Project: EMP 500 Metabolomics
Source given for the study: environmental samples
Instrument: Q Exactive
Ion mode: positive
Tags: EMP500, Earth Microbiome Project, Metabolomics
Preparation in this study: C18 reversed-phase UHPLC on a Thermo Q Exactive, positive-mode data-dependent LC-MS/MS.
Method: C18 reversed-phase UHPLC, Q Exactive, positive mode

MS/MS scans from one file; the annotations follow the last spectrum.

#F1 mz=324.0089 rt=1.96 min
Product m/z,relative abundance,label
68.0498,22,C4H6N+
86.0964,14,
136.0505,100,C6H6N3O+ (C5H5BrN2O lost)
152.0728,13,
153.0771,63,C6H9N4O+ (C5H2BrNO lost)
203.0688,67,C10H9N3O2+•
229.0483,19,
236.9657,41,C9H6BrN2O+ (C2H5N3O lost)
246.0744,17,
251.8477,17,
264.9603,89,C10H6BrN2O2+ (CH5N3 lost)
281.9868,17,C10H9BrN3O2+ (CH2N2 lost)
307.9653,22,
324.0089,17,precursor
#F2 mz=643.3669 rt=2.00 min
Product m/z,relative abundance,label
70.0654,89,C4H8N+
72.0809,13,C4H10N+
84.0444,10,C4H6NO+
84.0808,14,C5H10N+
86.0964,72,C5H12N+
102.0548,11,C4H8NO2+
129.1021,14,C6H13N2O+
187.1439,8,C9H19N2O2+
197.1283,25,C10H17N2O2+
215.1391,18,C10H19N2O3+
229.1545,100,C11H21N2O3+
302.1339,8,C12H20N3O6+
326.1700,11,C15H24N3O5+
415.2185,10,C18H31N4O7+
#F3 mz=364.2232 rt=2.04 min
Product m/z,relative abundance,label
70.0653,15,C4H8N+
72.0810,100,C4H10N+
84.0444,5,C4H6NO+
84.0808,5,C5H10N+
86.0965,25,C5H12N+
110.0713,5,C5H8N3+
116.0706,9,C5H10NO2+
120.0807,39,C8H10N+
129.1020,6,C6H13N2O+
166.0863,7,C9H12NO2+ (C10H18N2O2 lost)
171.1491,61,C9H19N2O+ (C10H11NO3 lost)
199.1441,26,C10H19N2O2+ (C9H11NO2 lost)
219.1493,17,C13H19N2O+ (C6H11NO3 lost)
247.1437,5,C14H19N2O2+ (C5H11NO2 lost)
#F4 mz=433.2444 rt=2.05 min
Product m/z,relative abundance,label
70.0654,14,C4H8N+
72.0809,17,C4H10N+
84.0808,3,
86.0964,12,C5H12N+
116.0705,61,C5H10NO2+
120.0807,100,C8H10N+
121.0841,4,
129.1022,3,
143.1178,32,C7H15N2O+
171.1127,28,C8H15N2O2+
263.1385,43,C14H19N2O3+ (C8H14N2O2 lost)
264.1422,3,
273.1590,6,C16H21N2O2+ (C6H12N2O3 lost)
318.1808,6,C17H24N3O3+ (C5H9NO2 lost)
#F5 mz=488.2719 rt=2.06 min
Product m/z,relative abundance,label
70.0654,22,C4H8N+
84.0444,23,C4H6NO+
86.0964,100,C5H12N+
101.0709,41,C4H9N2O+
122.0810,36,C4H12NO3+
197.1284,15,C10H17N2O2+
199.1803,19,C11H23N2O+
201.1232,71,C9H17N2O3+
227.1754,14,C12H23N2O2+
229.1181,18,C10H17N2O4+
242.1497,44,C11H20N3O3+
243.1332,27,C11H19N2O4+
260.1599,16,C11H22N3O4+
261.1435,16,C11H21N2O5+

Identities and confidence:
F1 (324.0089): Ion C11H11BrN5O2+, likely [M+H]+ of C11H10BrN5O2; structure open.
F2 (643.3669): Ion C29H51N6O10+, likely [M+H]+ of C29H50N6O10; structure open. Likely class: Polypeptides.
F3 (364.2232): Ion C19H30N3O4+, likely [M+H]+ of C19H29N3O4; structure open. Likely class: Polypeptides.
Candidates for C19H29N3O4 [M+H]+, with the chance of each: 48% Val-Val-Phe, CC(C)C(N)C(=O)NC(C(=O)NC(Cc1ccccc1)C(=O)O)C(C)C; 3% Val-Phe-Val, CC(C)C(N)C(=O)NC(Cc1ccccc1)C(=O)NC(C(=O)O)C(C)C; 49% other
F4 (433.2444): Ion C22H33N4O5+, likely [M+H]+ of C22H32N4O5; structure open. Likely class: Polypeptides.
Candidates for C22H32N4O5 [M+H]+, with the chance of each: 14% CC(N)C(=O)NC(C(=O)NC(Cc1ccccc1)C(=O)N1CCCC1C(=O)O)C(C)C (in silico); 86% other
F5 (488.2719): Ion C21H38N5O8+, likely [M+H]+ of C21H37N5O8; structure open.
